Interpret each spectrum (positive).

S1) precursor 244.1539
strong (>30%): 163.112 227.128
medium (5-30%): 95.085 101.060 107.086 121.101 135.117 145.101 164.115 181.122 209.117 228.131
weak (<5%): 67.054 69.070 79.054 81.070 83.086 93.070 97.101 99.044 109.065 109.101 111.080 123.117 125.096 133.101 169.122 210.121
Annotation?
Ion formula C12H22NO4+; adduct and structure open. Estimated probability 1.00. Retention 213 s.
Peak assignments: 93.070: C7H9+; 95.085: C7H11+; 99.044: C5H7O2+; 101.060: C5H9O2+; 107.086: C8H11+; 111.080: C7H11O+; 121.101: C9H13+; 125.096: C8H13O+; 135.117: C10H15+; 145.101: C11H13+ (CH9NO4 lost); 163.112: C11H15O+ (CH7NO3 lost); 181.122: C11H17O2+ (CH5NO2 lost); 209.117: C12H17O3+ (H2O + NH3 lost); 227.128: C12H19O4+ (NH3 lost)

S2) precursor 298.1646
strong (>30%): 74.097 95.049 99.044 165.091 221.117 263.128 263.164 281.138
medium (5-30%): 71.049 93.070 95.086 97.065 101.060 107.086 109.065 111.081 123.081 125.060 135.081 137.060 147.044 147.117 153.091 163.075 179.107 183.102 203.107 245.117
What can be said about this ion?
Ion formula C15H24NO5+; adduct and structure open. Estimated probability 1.00. Retention 212 s.
Peak assignments: 71.049: C4H7O+; 93.070: C7H9+; 95.049: C6H7O+; 95.086: C7H11+; 97.065: C6H9O+; 99.044: C5H7O2+; 101.060: C5H9O2+; 107.086: C8H11+; 109.065: C7H9O+; 111.081: C7H11O+; 123.081: C8H11O+; 125.060: C7H9O2+; 135.081: C9H11O+; 137.060: C8H9O2+; 147.044: C9H7O2+; 147.117: C11H15+; 153.091: C9H13O2+; 163.075: C10H11O2+; 165.091: C10H13O2+; 179.107: C11H15O2+; 183.102: C10H15O3+; 203.107: C13H15O2+ (C2H9NO3 lost); 221.117: C13H17O3+ (C2H7NO2 lost); 245.117: C15H17O3+ (2 H2O + NH3 lost); 263.128: C15H19O4+ (H2O + NH3 lost); 281.138: C15H21O5+ (NH3 lost)

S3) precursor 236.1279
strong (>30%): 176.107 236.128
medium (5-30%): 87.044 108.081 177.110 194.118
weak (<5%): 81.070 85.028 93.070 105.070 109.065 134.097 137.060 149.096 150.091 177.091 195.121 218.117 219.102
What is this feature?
Ion formula C13H18NO3+; adduct and structure open. Estimated probability 1.00. Retention 210 s.
Peak assignments: 87.044: C4H7O2+; 108.081: C7H10N+; 134.097: C9H12N+; 176.107: C11H14NO+ (C2H4O2 lost); 194.118: C11H16NO2+ (C2H2O lost); 218.117: C13H16NO2+ (H2O lost); 236.128: precursor

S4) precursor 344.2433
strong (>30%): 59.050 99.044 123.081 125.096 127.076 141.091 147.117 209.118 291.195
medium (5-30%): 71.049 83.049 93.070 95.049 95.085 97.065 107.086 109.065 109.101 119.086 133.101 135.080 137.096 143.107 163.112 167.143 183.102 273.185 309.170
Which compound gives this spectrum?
Ion C18H34NO5+, likely [M+NH4]+ of C18H30O5; structure open. Estimated probability 0.96. Retention 202 s.
Peak assignments: 59.050: C3H7O+; 71.049: C4H7O+; 83.049: C5H7O+; 93.070: C7H9+; 95.049: C6H7O+; 95.085: C7H11+; 97.065: C6H9O+; 99.044: C5H7O2+; 107.086: C8H11+; 109.065: C7H9O+; 109.101: C8H13+; 119.086: C9H11+; 123.081: C8H11O+; 125.096: C8H13O+; 127.076: C7H11O2+; 133.101: C10H13+; 135.080: C9H11O+; 137.096: C9H13O+; 141.091: C8H13O2+; 143.107: C8H15O2+; 147.117: C11H15+; 163.112: C11H15O+; 167.143: C11H19O+; 183.102: C10H15O3+; 273.185: C18H25O2+ (H9NO3 lost); 291.195: C18H27O3+ (2 H2O + NH3 lost)

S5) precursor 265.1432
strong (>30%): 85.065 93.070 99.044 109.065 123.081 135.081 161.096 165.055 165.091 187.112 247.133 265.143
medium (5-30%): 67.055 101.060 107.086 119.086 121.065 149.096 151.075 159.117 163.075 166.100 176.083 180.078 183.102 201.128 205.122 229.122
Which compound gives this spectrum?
Ion formula C15H21O4+; adduct and structure open. Estimated probability 1.00. Retention 201 s.
Peak assignments: 67.055: C5H7+; 85.065: C5H9O+; 93.070: C7H9+; 99.044: C5H7O2+; 101.060: C5H9O2+; 107.086: C8H11+; 109.065: C7H9O+; 119.086: C9H11+; 121.065: C8H9O+; 123.081: C8H11O+; 135.081: C9H11O+; 149.096: C10H13O+; 151.075: C9H11O2+; 159.117: C12H15+; 161.096: C11H13O+; 163.075: C10H11O2+; 165.055: C9H9O3+; 165.091: C10H13O2+; 176.083: C11H12O2+•; 180.078: C10H12O3+•; 183.102: C10H15O3+ (C5H6O lost); 187.112: C13H15O+ (C2H6O3 lost); 201.128: C14H17O+ (CH2O2 + H2O lost); 205.122: C13H17O2+ (C2H4O2 lost); 229.122: C15H17O2+ (2 H2O lost); 247.133: C15H19O3+ (H2O lost); 265.143: precursor

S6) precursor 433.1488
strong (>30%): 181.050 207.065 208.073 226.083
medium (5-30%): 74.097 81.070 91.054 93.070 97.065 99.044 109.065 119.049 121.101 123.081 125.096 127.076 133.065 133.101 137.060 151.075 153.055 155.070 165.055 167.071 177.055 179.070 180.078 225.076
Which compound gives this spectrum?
Ion C22H25O9+, likely [M+H]+ of C22H24O9; structure open. Estimated probability 0.78. Retention 210 s.
Peak assignments: 81.070: C6H9+; 91.054: C7H7+; 93.070: C7H9+; 97.065: C6H9O+; 99.044: C5H7O2+; 109.065: C7H9O+; 119.049: C8H7O+; 121.101: C9H13+; 123.081: C8H11O+; 125.096: C8H13O+; 127.076: C7H11O2+; 133.065: C9H9O+; 133.101: C10H13+; 137.060: C8H9O2+; 151.075: C9H11O2+; 153.055: C8H9O3+; 155.070: C8H11O3+; 165.055: C9H9O3+; 167.071: C9H11O3+; 177.055: C10H9O3+; 179.070: C10H11O3+; 180.078: C10H12O3+•; 181.050: C9H9O4+; 207.065: C11H11O4+; 208.073: C11H12O4+•; 225.076: C11H13O5+; 226.083: C11H14O5+•
Ranked candidates for C22H24O9 [M+H]+: COc1cc(C(C)=O)ccc1OC(CO)C(=O)c1cc(OC)c(OC(C)=O)c(OC)c1, p=12%; COc1cc(C(=O)C(CO)Oc2c(OC)cc(C=CC=O)cc2OC)cc(OC)c1O (in silico), p=11%; other, p=77%

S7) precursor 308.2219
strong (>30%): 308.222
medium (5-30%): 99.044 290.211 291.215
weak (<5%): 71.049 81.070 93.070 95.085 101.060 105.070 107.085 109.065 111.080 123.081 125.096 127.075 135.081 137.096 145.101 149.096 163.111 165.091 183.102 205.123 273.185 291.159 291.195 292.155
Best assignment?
Ion formula C18H30NO3+; adduct and structure open. Estimated probability 1.00. Retention 208 s.
Peak assignments: 71.049: C4H7O+; 81.070: C6H9+; 93.070: C7H9+; 95.085: C7H11+; 99.044: C5H7O2+; 101.060: C5H9O2+; 105.070: C8H9+; 107.085: C8H11+; 109.065: C7H9O+; 111.080: C7H11O+; 123.081: C8H11O+; 125.096: C8H13O+; 127.075: C7H11O2+; 135.081: C9H11O+; 137.096: C9H13O+; 145.101: C11H13+; 149.096: C10H13O+; 163.111: C11H15O+; 165.091: C10H13O2+; 183.102: C10H15O3+; 205.123: C13H17O2+; 273.185: C18H25O2+ (H2O + NH3 lost); 290.211: C18H28NO2+ (H2O lost); 291.195: C18H27O3+ (NH3 lost); 308.222: precursor

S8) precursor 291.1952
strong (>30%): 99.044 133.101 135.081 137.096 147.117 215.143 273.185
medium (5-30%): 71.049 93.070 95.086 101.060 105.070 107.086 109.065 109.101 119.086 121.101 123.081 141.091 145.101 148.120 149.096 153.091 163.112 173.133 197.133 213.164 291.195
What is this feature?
Ion formula C18H27O3+; adduct and structure open. Estimated probability 1.00. Retention 203 s.
Peak assignments: 71.049: C4H7O+; 93.070: C7H9+; 95.086: C7H11+; 99.044: C5H7O2+; 101.060: C5H9O2+; 105.070: C8H9+; 107.086: C8H11+; 109.065: C7H9O+; 109.101: C8H13+; 119.086: C9H11+; 121.101: C9H13+; 123.081: C8H11O+; 133.101: C10H13+; 135.081: C9H11O+; 137.096: C9H13O+; 141.091: C8H13O2+; 145.101: C11H13+; 147.117: C11H15+; 149.096: C10H13O+; 153.091: C9H13O2+; 163.112: C11H15O+; 173.133: C13H17+; 197.133: C15H17+ (C3H10O3 lost); 213.164: C16H21+ (C2H6O3 lost); 215.143: C15H19O+ (C3H8O2 lost); 273.185: C18H25O2+ (H2O lost); 291.195: precursor

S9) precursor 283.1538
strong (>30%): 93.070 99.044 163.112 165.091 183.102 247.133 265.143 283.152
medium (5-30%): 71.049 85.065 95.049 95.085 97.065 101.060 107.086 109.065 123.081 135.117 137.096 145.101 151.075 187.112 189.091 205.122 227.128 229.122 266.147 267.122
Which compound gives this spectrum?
Ion formula C15H23O5+; adduct and structure open. Estimated probability 1.00. Retention 201 s.
Peak assignments: 71.049: C4H7O+; 85.065: C5H9O+; 93.070: C7H9+; 95.049: C6H7O+; 95.085: C7H11+; 97.065: C6H9O+; 99.044: C5H7O2+; 101.060: C5H9O2+; 107.086: C8H11+; 109.065: C7H9O+; 123.081: C8H11O+; 135.117: C10H15+; 137.096: C9H13O+; 145.101: C11H13+; 151.075: C9H11O2+; 163.112: C11H15O+; 165.091: C10H13O2+; 183.102: C10H15O3+; 187.112: C13H15O+ (C2H8O4 lost); 189.091: C12H13O2+ (C3H10O3 lost); 205.122: C13H17O2+ (C2H6O3 lost); 227.128: C12H19O4+ (C3H4O lost); 229.122: C15H17O2+ (3 H2O lost); 247.133: C15H19O3+ (2 H2O lost); 265.143: C15H21O4+ (H2O lost); 267.122: C14H19O5+ (CH4 lost); 283.152: precursor

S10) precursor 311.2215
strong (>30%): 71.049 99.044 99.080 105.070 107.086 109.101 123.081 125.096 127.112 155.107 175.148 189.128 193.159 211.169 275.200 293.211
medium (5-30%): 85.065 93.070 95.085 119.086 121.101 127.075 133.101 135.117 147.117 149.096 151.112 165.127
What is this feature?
Ion formula C18H31O4+; adduct and structure open. Estimated probability 1.00. Retention 209 s.
Peak assignments: 71.049: C4H7O+; 85.065: C5H9O+; 93.070: C7H9+; 95.085: C7H11+; 99.044: C5H7O2+; 99.080: C6H11O+; 105.070: C8H9+; 107.086: C8H11+; 109.101: C8H13+; 119.086: C9H11+; 121.101: C9H13+; 123.081: C8H11O+; 125.096: C8H13O+; 127.075: C7H11O2+; 127.112: C8H15O+; 133.101: C10H13+; 135.117: C10H15+; 147.117: C11H15+; 149.096: C10H13O+; 151.112: C10H15O+; 155.107: C9H15O2+; 165.127: C11H17O+; 175.148: C13H19+; 193.159: C13H21O+; 211.169: C13H23O2+; 275.200: C18H27O2+ (2 H2O lost); 293.211: C18H29O3+ (H2O lost)

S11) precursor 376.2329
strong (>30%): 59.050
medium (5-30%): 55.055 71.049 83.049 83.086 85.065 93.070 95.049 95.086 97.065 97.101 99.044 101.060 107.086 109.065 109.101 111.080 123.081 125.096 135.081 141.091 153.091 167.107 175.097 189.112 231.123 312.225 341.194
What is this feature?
Ion formula C18H34NO7+; adduct and structure open. Estimated probability 1.00. Retention 207 s.
Peak assignments: 55.055: C4H7+; 59.050: C3H7O+; 71.049: C4H7O+; 83.049: C5H7O+; 83.086: C6H11+; 85.065: C5H9O+; 93.070: C7H9+; 95.049: C6H7O+; 95.086: C7H11+; 97.065: C6H9O+; 97.101: C7H13+; 99.044: C5H7O2+; 101.060: C5H9O2+; 107.086: C8H11+; 109.065: C7H9O+; 109.101: C8H13+; 111.080: C7H11O+; 123.081: C8H11O+; 125.096: C8H13O+; 135.081: C9H11O+; 141.091: C8H13O2+; 153.091: C9H13O2+; 167.107: C10H15O2+; 175.097: C8H15O4+; 189.112: C9H17O4+; 231.123: C11H19O5+

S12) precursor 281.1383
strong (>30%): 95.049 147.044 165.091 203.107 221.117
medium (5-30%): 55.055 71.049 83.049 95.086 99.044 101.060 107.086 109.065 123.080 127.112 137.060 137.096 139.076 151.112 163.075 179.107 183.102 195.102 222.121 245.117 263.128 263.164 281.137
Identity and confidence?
Ion formula C15H21O5+; adduct and structure open. Estimated probability 1.00. Retention 211 s.
Peak assignments: 55.055: C4H7+; 71.049: C4H7O+; 83.049: C5H7O+; 95.049: C6H7O+; 95.086: C7H11+; 99.044: C5H7O2+; 101.060: C5H9O2+; 107.086: C8H11+; 109.065: C7H9O+; 123.080: C8H11O+; 127.112: C8H15O+; 137.060: C8H9O2+; 137.096: C9H13O+; 139.076: C8H11O2+; 147.044: C9H7O2+; 151.112: C10H15O+; 163.075: C10H11O2+; 165.091: C10H13O2+; 179.107: C11H15O2+; 183.102: C10H15O3+ (C5H6O2 lost); 195.102: C11H15O3+ (C4H6O2 lost); 203.107: C13H15O2+ (C2H6O3 lost); 221.117: C13H17O3+ (C2H4O2 lost); 245.117: C15H17O3+ (2 H2O lost); 263.128: C15H19O4+ (H2O lost); 281.137: precursor

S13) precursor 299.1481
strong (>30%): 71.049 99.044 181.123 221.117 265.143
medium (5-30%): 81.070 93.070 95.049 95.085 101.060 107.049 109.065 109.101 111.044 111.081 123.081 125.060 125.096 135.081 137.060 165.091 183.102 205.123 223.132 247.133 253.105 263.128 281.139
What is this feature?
Ion formula C15H23O6+; adduct and structure open. Another ion of the same compound would help confirm this. Estimated probability 0.93. Retention 209 s.
Peak assignments: 71.049: C4H7O+; 81.070: C6H9+; 93.070: C7H9+; 95.049: C6H7O+; 95.085: C7H11+; 99.044: C5H7O2+; 101.060: C5H9O2+; 107.049: C7H7O+; 109.065: C7H9O+; 109.101: C8H13+; 111.044: C6H7O2+; 111.081: C7H11O+; 123.081: C8H11O+; 125.060: C7H9O2+; 125.096: C8H13O+; 135.081: C9H11O+; 137.060: C8H9O2+; 165.091: C10H13O2+; 181.123: C11H17O2+; 183.102: C10H15O3+; 205.123: C13H17O2+ (C2H6O4 lost); 221.117: C13H17O3+ (C2H6O3 lost); 223.132: C13H19O3+ (C2H4O3 lost); 263.128: C15H19O4+ (2 H2O lost); 281.139: C15H21O5+ (H2O lost)

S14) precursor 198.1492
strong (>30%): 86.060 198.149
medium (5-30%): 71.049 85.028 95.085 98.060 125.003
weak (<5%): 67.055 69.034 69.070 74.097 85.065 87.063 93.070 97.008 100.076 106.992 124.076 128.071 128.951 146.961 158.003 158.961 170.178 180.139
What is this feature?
Ion formula C11H20NO2+; adduct and structure open. Estimated probability 0.99. Retention 212 s.
Peak assignments: 71.049: C4H7O+; 85.028: C4H5O2+; 86.060: C4H8NO+; 95.085: C7H11+; 98.060: C5H8NO+; 100.076: C5H10NO+ (C6H10O lost); 198.149: precursor

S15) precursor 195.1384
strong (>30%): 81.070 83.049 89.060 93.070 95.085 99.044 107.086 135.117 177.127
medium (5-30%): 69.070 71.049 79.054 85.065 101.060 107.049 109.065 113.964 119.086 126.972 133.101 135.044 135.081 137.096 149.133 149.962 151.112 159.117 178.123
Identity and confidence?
Ion formula C12H19O2+; adduct and structure open. Estimated probability 1.00. Retention 205 s.
Peak assignments: 69.070: C5H9+; 71.049: C4H7O+; 79.054: C6H7+; 81.070: C6H9+; 83.049: C5H7O+; 85.065: C5H9O+; 93.070: C7H9+; 95.085: C7H11+; 99.044: C5H7O2+ (C7H12 lost); 101.060: C5H9O2+ (C7H10 lost); 107.049: C7H7O+ (C5H12O lost); 107.086: C8H11+ (C4H8O2 lost); 109.065: C7H9O+ (C5H10O lost); 119.086: C9H11+ (C3H8O2 lost); 133.101: C10H13+ (C2H6O2 lost); 135.081: C9H11O+ (C3H8O lost); 135.117: C10H15+ (C2H4O2 lost); 137.096: C9H13O+ (C3H6O lost); 149.133: C11H17+ (CH2O2 lost); 151.112: C10H15O+ (C2H4O lost); 159.117: C12H15+ (2 H2O lost); 177.127: C12H17O+ (H2O lost)

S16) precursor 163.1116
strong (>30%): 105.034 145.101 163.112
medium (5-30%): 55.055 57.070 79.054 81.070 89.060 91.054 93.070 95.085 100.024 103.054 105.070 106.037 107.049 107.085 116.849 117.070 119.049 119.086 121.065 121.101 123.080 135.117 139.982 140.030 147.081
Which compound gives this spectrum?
Ion formula C11H15O+; adduct and structure open. Estimated probability 1.00. Retention 213 s.
Peak assignments: 55.055: C4H7+; 57.070: C4H9+; 79.054: C6H7+ (C5H8O lost); 81.070: C6H9+ (C5H6O lost); 91.054: C7H7+ (C4H8O lost); 93.070: C7H9+ (C4H6O lost); 95.085: C7H11+ (C4H4O lost); 103.054: C8H7+ (C3H8O lost); 105.034: C7H5O+ (C4H10 lost); 105.070: C8H9+ (C3H6O lost); 107.049: C7H7O+ (C4H8 lost); 107.085: C8H11+ (C3H4O lost); 117.070: C9H9+ (C2H6O lost); 119.049: C8H7O+ (C3H8 lost); 119.086: C9H11+ (C2H4O lost); 121.065: C8H9O+ (C3H6 lost); 121.101: C9H13+ (C2H2O lost); 123.080: C8H11O+ (C3H4 lost); 135.117: C10H15+ (CO lost); 145.101: C11H13+ (H2O lost); 147.081: C10H11O+ (CH4 lost); 163.112: precursor

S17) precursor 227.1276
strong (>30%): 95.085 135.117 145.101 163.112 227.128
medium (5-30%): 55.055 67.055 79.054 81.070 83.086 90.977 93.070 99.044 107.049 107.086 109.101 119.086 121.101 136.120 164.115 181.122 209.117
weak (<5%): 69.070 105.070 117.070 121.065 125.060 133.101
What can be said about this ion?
Ion formula C12H19O4+; adduct and structure open. Estimated probability 1.00. Retention 212 s.
Peak assignments: 55.055: C4H7+; 67.055: C5H7+; 79.054: C6H7+; 81.070: C6H9+; 83.086: C6H11+; 93.070: C7H9+; 95.085: C7H11+; 99.044: C5H7O2+; 105.070: C8H9+; 107.049: C7H7O+; 107.086: C8H11+; 109.101: C8H13+; 117.070: C9H9+; 119.086: C9H11+; 121.065: C8H9O+; 121.101: C9H13+; 125.060: C7H9O2+; 133.101: C10H13+ (C2H6O4 lost); 135.117: C10H15+ (C2H4O4 lost); 145.101: C11H13+ (CH6O4 lost); 163.112: C11H15O+ (CH2O2 + H2O lost); 181.122: C11H17O2+ (CH2O2 lost); 209.117: C12H17O3+ (H2O lost); 227.128: precursor

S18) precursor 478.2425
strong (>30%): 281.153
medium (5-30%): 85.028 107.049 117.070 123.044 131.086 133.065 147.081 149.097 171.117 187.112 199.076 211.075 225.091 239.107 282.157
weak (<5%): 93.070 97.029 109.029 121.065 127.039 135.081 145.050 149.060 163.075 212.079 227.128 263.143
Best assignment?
Ion C25H36NO8+, likely [M+NH4]+ of C25H32O8; structure open. Estimated probability 0.93. Retention 213 s.
Peak assignments: 85.028: C4H5O2+; 107.049: C7H7O+; 117.070: C9H9+; 123.044: C7H7O2+; 131.086: C10H11+; 133.065: C9H9O+; 147.081: C10H11O+; 149.097: C10H13O+; 171.117: C13H15+; 187.112: C13H15O+; 199.076: C13H11O2+; 211.075: C14H11O2+; 225.091: C15H13O2+; 227.128: C12H19O4+; 239.107: C16H15O2+; 281.153: C19H21O2+

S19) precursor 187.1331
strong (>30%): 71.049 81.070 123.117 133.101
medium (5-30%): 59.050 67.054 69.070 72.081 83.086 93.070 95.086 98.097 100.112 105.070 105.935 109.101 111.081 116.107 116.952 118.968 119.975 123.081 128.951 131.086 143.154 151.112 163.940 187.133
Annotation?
Ion C10H19O3+, likely [M+H]+ of C10H18O3; structure open. Estimated probability 0.91. Retention 207 s.
Peak assignments: 59.050: C3H7O+; 67.054: C5H7+; 69.070: C5H9+; 71.049: C4H7O+; 81.070: C6H9+; 83.086: C6H11+; 93.070: C7H9+ (C3H10O3 lost); 95.086: C7H11+ (C3H8O3 lost); 105.070: C8H9+ (C2H10O3 lost); 109.101: C8H13+ (C2H6O3 lost); 111.081: C7H11O+ (C3H8O2 lost); 123.081: C8H11O+ (C2H8O2 lost); 123.117: C9H15+ (CH2O2 + H2O lost); 133.101: C10H13+ (3 H2O lost); 151.112: C10H15O+ (2 H2O lost); 187.133: precursor

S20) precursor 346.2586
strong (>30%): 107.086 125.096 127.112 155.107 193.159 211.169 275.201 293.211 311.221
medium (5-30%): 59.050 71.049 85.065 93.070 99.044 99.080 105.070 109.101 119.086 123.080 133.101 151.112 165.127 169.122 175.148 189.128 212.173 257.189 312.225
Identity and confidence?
Ion C18H36NO5+, likely [M+NH4]+ of C18H32O5; structure open. Estimated probability 0.92. Retention 213 s.
Peak assignments: 59.050: C3H7O+; 71.049: C4H7O+; 85.065: C5H9O+; 93.070: C7H9+; 99.044: C5H7O2+; 99.080: C6H11O+; 105.070: C8H9+; 107.086: C8H11+; 109.101: C8H13+; 119.086: C9H11+; 123.080: C8H11O+; 125.096: C8H13O+; 127.112: C8H15O+; 133.101: C10H13+; 151.112: C10H15O+; 155.107: C9H15O2+; 165.127: C11H17O+; 169.122: C10H17O2+; 175.148: C13H19+; 189.128: C13H17O+; 211.169: C13H23O2+; 257.189: C18H25O+ (H11NO4 lost); 275.201: C18H27O2+ (H9NO3 lost); 293.211: C18H29O3+ (2 H2O + NH3 lost); 311.221: C18H31O4+ (H2O + NH3 lost)

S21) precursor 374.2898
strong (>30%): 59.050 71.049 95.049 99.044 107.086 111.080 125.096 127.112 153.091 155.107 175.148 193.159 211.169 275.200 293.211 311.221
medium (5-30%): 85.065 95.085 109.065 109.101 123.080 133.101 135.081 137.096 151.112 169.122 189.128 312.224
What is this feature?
Formula only (level 4): ion C20H40NO5+; adduct uncertain. Retention 214 s.
Peak assignments: 59.050: C3H7O+; 71.049: C4H7O+; 85.065: C5H9O+; 95.049: C6H7O+; 95.085: C7H11+; 99.044: C5H7O2+; 107.086: C8H11+; 109.065: C7H9O+; 109.101: C8H13+; 111.080: C7H11O+; 123.080: C8H11O+; 125.096: C8H13O+; 127.112: C8H15O+; 133.101: C10H13+; 135.081: C9H11O+; 137.096: C9H13O+; 151.112: C10H15O+; 153.091: C9H13O2+; 155.107: C9H15O2+; 169.122: C10H17O2+; 175.148: C13H19+; 189.128: C13H17O+; 193.159: C13H21O+; 211.169: C13H23O2+; 275.200: C18H27O2+ (C2H13NO3 lost); 293.211: C18H29O3+ (C2H11NO2 lost); 311.221: C18H31O4+ (C2H9NO lost)

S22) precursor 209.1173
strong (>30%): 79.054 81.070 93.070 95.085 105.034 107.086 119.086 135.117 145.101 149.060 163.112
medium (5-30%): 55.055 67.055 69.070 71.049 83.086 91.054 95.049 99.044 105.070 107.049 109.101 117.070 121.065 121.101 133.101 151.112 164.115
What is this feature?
Ion formula C12H17O3+; adduct and structure open. Estimated probability 1.00. Retention 212 s.
Peak assignments: 55.055: C4H7+; 67.055: C5H7+; 69.070: C5H9+; 71.049: C4H7O+; 79.054: C6H7+; 81.070: C6H9+; 83.086: C6H11+; 91.054: C7H7+; 93.070: C7H9+; 95.049: C6H7O+; 95.085: C7H11+; 99.044: C5H7O2+; 105.034: C7H5O+; 105.070: C8H9+; 107.049: C7H7O+; 107.086: C8H11+; 109.101: C8H13+; 117.070: C9H9+ (C3H8O3 lost); 119.086: C9H11+ (C3H6O3 lost); 121.065: C8H9O+ (C4H8O2 lost); 121.101: C9H13+ (C3H4O3 lost); 133.101: C10H13+ (C2H4O3 lost); 135.117: C10H15+ (C2H2O3 lost); 145.101: C11H13+ (CH2O2 + H2O lost); 149.060: C9H9O2+ (C3H8O lost); 151.112: C10H15O+ (C2H2O2 lost); 163.112: C11H15O+ (CH2O2 lost)

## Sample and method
Source: Homo sapiens
Instrument: Q Exactive
Study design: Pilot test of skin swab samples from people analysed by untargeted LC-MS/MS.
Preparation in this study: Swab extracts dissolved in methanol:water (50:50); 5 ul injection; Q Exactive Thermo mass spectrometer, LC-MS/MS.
Sample metadata: material: skin swab; extract: methanol:water (50:50); method: Q Exactive, LC-MS/MS
Title: CMI Loreal pilot swab samples test
Accession: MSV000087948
